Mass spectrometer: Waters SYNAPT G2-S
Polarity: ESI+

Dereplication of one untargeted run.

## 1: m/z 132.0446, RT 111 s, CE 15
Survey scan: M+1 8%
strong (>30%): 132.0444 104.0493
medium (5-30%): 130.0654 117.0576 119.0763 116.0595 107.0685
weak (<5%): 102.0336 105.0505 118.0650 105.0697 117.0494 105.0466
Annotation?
Composition C8H6NO+; not identified further. May be an in-source fragment. Estimated probability 0.91.
Peaks:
102.0336 C7H4N+ loss of CH2O
104.0493 C7H6N+ loss of CO
132.0444 C8H6NO+ (precursor)

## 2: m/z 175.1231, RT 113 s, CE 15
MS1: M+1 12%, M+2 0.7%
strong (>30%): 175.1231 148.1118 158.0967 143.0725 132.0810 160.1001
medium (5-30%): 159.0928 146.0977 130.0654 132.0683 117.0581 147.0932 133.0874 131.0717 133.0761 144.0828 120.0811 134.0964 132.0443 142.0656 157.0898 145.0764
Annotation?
Likely formula C11H14N2 ([M+H]+, ion C11H15N2+). Estimated probability 0.84.
Peaks:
120.0811 C8H10N+ loss of C3H5N
130.0654 C9H8N+ loss of C2H7N
132.0810 C9H10N+ loss of C2H5N
133.0761 C8H9N2+ loss of C3H6
134.0964 C9H12N+ loss of C2H3N
146.0977 C10H12N+ loss of CH3N
147.0932 C9H11N2+ loss of C2H4
148.1118 C10H14N+ loss of HCN
158.0967 C11H12N+ loss of NH3
159.0928 C10H11N2+ loss of CH4
175.1231 C11H15N2+ (precursor)

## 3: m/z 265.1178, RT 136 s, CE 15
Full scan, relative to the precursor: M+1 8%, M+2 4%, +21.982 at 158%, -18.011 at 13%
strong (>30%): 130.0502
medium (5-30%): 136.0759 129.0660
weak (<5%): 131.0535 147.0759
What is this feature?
Composition C13H17N2O4+; not identified further. Likely class: Carboxylic acids and derivatives. Estimated probability 1.00.
Peaks:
129.0660 C5H9N2O2+
130.0502 C5H8NO3+
136.0759 C8H10NO+

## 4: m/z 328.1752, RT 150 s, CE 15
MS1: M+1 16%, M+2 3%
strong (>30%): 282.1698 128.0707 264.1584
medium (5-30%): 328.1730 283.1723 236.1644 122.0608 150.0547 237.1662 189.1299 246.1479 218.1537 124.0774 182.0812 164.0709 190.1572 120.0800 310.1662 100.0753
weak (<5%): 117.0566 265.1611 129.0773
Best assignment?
Likely formula C16H25NO6 ([M+H]+, ion C16H26NO6+). Likely class: Carboxylic acids and derivatives. Estimated probability 0.84.
Peaks:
100.0753 C5H10NO+
120.0800 C8H10N+
122.0608 C7H8NO+
128.0707 C6H10NO2+
150.0547 C8H8NO2+
164.0709 C9H10NO2+
182.0812 C9H12NO3+
218.1537 C14H20NO+
236.1644 C14H22NO2+ loss of C2H4O4
246.1479 C15H20NO2+ loss of CH6O4
264.1584 C15H22NO3+ loss of CH2O2 + H2O
282.1698 C15H24NO4+ loss of CH2O2
310.1662 C16H24NO5+ loss of H2O
328.1730 C16H26NO6+ (precursor)

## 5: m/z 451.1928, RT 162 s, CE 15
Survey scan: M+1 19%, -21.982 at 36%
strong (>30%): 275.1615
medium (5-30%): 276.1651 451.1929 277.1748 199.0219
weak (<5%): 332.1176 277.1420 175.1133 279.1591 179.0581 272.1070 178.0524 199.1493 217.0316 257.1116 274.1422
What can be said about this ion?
Likely formula C21H32O9 ([M+Na]+, ion C21H32NaO9+). Estimated probability 0.94.
Peaks:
199.0219 C6H8NaO6+
275.1615 C15H24NaO3+
451.1929 C21H32NaO9+ (precursor)
